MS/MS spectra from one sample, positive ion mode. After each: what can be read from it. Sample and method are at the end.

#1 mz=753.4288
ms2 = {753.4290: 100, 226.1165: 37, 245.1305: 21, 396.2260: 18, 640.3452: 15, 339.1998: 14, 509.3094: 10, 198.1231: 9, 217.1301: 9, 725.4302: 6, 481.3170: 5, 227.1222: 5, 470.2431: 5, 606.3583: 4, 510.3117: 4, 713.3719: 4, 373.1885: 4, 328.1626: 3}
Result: C38H57N8O8+; most likely C38H56N8O8 as [M+H]+. No structure assigned. Estimated probability 0.94. tR 271 s.
Peaks:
198.1231 C9H16N3O2+
217.1301 C8H17N4O3+
725.4302 C37H57N8O7+
753.4290 C38H57N8O8+ (precursor)

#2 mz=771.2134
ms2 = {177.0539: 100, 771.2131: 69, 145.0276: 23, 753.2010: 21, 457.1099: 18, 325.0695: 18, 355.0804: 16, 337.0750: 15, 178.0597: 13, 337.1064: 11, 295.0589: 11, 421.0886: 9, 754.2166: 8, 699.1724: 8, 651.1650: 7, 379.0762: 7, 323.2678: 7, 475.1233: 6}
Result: Composition C37H39O18+; not identified further. Estimated probability 1.00. tR 195 s.
Peaks:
145.0276 C9H5O2+
177.0539 C10H9O3+
295.0589 C17H11O5+
325.0695 C18H13O6+
337.0750 C12H17O11+
337.1064 C20H17O5+
355.0804 C19H15O7+
457.1099 C23H21O10+
475.1233 C23H23O11+
651.1650 C33H31O14+
699.1724 C37H31O14+
753.2010 C37H37O17+
771.2131 C37H39O18+ (precursor)

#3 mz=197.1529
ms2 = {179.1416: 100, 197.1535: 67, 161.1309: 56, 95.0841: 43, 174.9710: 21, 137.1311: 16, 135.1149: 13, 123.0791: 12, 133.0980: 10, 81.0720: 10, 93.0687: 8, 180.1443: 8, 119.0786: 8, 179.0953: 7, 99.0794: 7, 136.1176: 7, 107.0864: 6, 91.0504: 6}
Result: Composition C12H21O2+; not identified further. Estimated probability 1.00. tR 259 s.
Peaks:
93.0687 C7H9+
95.0841 C7H11+
99.0794 C6H11O+
107.0864 C8H11+
123.0791 C8H11O+
137.1311 C10H17+
161.1309 C12H17+
179.1416 C12H19O+
197.1535 C12H21O2+ (precursor)

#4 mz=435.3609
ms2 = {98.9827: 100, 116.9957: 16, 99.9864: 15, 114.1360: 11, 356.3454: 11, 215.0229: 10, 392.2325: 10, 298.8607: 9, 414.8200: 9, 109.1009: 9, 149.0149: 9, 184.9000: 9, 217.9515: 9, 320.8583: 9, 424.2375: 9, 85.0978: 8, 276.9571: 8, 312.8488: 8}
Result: Composition C24H52O4P+; not identified further. Likely class: Organic phosphoric acids and derivatives. Estimated probability 0.97. tR 740 s.
Peaks:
98.9827 H4O4P+
109.1009 C8H13+
Candidates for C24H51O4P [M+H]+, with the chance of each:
Tris(2-ethylhexyl)phosphate, CCCCC(CC)COP(=O)(OCC(CC)CCCC)OCC(CC)CCCC, p=0.25
didodecyl hydrogen phosphate, CCCCCCCCCCCCOP(=O)(O)OCCCCCCCCCCCC, p=0.05
trioctyl phosphate, CCCCCCCCOP(=O)(OCCCCCCCC)OCCCCCCCC, p=0.03
not listed, p=0.67

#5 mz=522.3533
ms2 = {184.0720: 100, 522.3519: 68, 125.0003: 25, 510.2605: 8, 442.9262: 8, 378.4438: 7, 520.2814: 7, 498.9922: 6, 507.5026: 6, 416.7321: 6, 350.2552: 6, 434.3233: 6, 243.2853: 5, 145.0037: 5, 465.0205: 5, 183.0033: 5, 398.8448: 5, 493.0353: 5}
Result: Composition C26H53NO7P+; not identified further. Likely class: Glycerophospholipids. Estimated probability 0.92. tR 442 s.
Peaks:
125.0003 C2H6O4P+
145.0037 C5H6O3P+
184.0720 C5H15NO4P+
522.3519 C26H53NO7P+ (precursor)

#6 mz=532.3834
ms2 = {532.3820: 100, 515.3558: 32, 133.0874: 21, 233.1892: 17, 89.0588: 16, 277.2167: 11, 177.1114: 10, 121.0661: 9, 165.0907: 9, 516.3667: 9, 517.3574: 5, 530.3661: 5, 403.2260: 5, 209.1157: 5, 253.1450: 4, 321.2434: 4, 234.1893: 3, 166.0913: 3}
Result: Composition C28H54NO8+; not identified further. Likely class: Benzene and substituted derivatives. Estimated probability 1.00. tR 449 s.
Peaks:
165.0907 C10H13O2+
209.1157 C12H17O3+
233.1892 C16H25O+
277.2167 C18H29O2+
515.3558 C28H51O8+
532.3820 C28H54NO8+ (precursor)

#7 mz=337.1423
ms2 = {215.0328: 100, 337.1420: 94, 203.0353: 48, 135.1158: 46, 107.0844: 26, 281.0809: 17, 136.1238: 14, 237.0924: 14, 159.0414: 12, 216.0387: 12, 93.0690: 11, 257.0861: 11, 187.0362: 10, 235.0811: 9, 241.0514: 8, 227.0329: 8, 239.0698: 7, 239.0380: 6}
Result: Composition C21H21O4+; not identified further. Estimated probability 1.00. tR 401 s.
Peaks:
93.0690 C7H9+
107.0844 C8H11+
135.1158 C10H15+
203.0353 C11H7O4+
215.0328 C12H7O4+
227.0329 C13H7O4+
237.0924 C16H13O2+
239.0698 C15H11O3+
241.0514 C14H9O4+
281.0809 C17H13O4+
337.1420 C21H21O4+ (precursor)

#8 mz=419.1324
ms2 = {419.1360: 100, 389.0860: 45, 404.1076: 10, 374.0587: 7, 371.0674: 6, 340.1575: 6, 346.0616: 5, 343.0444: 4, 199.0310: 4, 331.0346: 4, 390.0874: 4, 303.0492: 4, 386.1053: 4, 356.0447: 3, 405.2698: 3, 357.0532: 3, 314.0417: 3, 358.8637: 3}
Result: C21H23O9+; most likely C21H22O9 as [M+H]+. No structure assigned. Likely class: Flavonoids. Estimated probability 0.93. tR 376 s.
Peaks:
303.0492 C15H11O7+
389.0860 C19H17O9+
419.1360 C21H23O9+ (precursor)

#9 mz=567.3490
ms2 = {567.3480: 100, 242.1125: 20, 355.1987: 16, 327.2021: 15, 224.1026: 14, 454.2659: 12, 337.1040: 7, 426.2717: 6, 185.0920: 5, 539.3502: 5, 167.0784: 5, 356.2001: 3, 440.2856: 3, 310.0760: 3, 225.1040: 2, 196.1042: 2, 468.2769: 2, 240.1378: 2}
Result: C27H47N6O7+; most likely C27H46N6O7 as [M+H]+. No structure assigned. Estimated probability 0.95. tR 220 s.
Peaks:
185.0920 C8H13N2O3+
224.1026 C10H14N3O3+
240.1378 C16H18NO+
242.1125 C10H16N3O4+
310.0760 C11H12N5O6+
327.2021 C15H27N4O4+
337.1040 C15H17N2O7+
355.1987 C16H27N4O5+
440.2856 C21H38N5O5+
468.2769 C22H38N5O6+
539.3502 C26H47N6O6+
567.3480 C27H47N6O7+ (precursor)
Candidates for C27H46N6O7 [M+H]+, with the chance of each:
Cyclo(glycylleucylvalylleucylprolylseryl), CC(C)CC1N=C(O)C(C(C)C)N=C(O)C(CC(C)C)N=C(O)CN=C(O)C(CO)N=C(O)C2CCCN2C1=O, p=0.09
CCC(C)C1NC(=O)CNC(=O)C(CO)NC(=O)C2CCCN2C(=O)C(C(C)CC)NC(=O)C(C(C)C)NC1=O (in silico), p=0.06
not listed, p=0.85

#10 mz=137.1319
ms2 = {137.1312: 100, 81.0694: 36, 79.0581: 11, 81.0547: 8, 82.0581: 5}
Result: Composition C10H17+; not identified further. Estimated probability 0.98. tR 314 s.
Peaks:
81.0694 C6H9+
137.1312 C10H17+ (precursor)

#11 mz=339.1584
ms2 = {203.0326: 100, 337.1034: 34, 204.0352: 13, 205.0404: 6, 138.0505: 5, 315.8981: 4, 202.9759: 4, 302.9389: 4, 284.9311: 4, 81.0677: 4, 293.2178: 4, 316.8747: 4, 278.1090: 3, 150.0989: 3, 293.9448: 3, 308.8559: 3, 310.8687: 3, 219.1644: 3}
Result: C21H23O4+; most likely C21H22O4 as [M+H]+. No structure assigned. Estimated probability 0.90. tR 520 s.
Peaks:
203.0326 C11H7O4+
Candidates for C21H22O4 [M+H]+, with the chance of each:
Bergamottin, CC(C)=CCCC(C)=CCOc1c2ccoc2cc2oc(=O)ccc12, p=0.25
C=CC(C)(CCC=C(C)C)Oc1c2ccoc2cc2oc(=O)ccc12, p=0.10
CC(C)=CCCC(C)=CCOc1cc(=O)oc2cc3occc3cc12, p=0.06
CC1=C(COc2c3ccoc3cc3oc(=O)ccc23)CC(C)(C)CC1, p=0.04
8-geranyloxypsoralen, CC(C)=CCCC(C)=CCOc1c2occc2cc2ccc(=O)oc12, p=0.04
not listed, p=0.51

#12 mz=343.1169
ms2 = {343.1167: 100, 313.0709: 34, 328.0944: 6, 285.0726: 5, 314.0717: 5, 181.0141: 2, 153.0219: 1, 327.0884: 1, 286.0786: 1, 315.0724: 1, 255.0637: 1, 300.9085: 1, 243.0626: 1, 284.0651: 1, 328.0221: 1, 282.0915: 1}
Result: 6-Demethoxytangeretin, COc1ccc(-c2cc(=O)c3c(OC)cc(OC)c(OC)c3o2)cc1 or a close isomer (C19H18O6, [M+H]+). Likely class: Flavonoids. Estimated probability 0.94. tR 293 s.
Peaks:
181.0141 C8H5O5+
313.0709 C17H13O6+
343.1167 C19H19O6+ (precursor)
Candidates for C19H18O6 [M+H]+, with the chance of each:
6-Demethoxytangeretin, COc1ccc(-c2cc(=O)c3c(OC)cc(OC)c(OC)c3o2)cc1, p=0.26
Scutellarein tetramethyl ether, COc1ccc(-c2cc(=O)c3c(OC)c(OC)c(OC)cc3o2)cc1, p=0.08
not listed, p=0.66

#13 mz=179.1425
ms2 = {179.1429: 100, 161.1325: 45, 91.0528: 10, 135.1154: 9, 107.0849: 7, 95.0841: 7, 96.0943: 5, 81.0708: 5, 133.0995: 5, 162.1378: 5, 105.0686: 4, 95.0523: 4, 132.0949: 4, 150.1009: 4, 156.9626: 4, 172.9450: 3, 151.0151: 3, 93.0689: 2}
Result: Composition C12H19O+; not identified further. Estimated probability 1.00. tR 259 s.
Peaks:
81.0708 C6H9+
91.0528 C7H7+
93.0689 C7H9+
95.0841 C7H11+
105.0686 C8H9+
107.0849 C8H11+
135.1154 C10H15+
161.1325 C12H17+
179.1429 C12H19O+ (precursor)

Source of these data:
Species: Citrus sinensis
Acquired on: maXis 4G
Preparation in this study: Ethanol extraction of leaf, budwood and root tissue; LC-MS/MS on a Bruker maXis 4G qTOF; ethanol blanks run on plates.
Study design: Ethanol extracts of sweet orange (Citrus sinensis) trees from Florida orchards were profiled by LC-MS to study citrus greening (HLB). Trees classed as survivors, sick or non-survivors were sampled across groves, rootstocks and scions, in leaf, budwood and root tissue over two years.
Sample metadata: health: Sick; genotype: rootstock 897 (Cleo x Flying Dragon Trifoliate); strain: Ruby Red scion; disease rating: 4.5; setting: orchard grove; material: Leaf; extract: ethanol
Dataset: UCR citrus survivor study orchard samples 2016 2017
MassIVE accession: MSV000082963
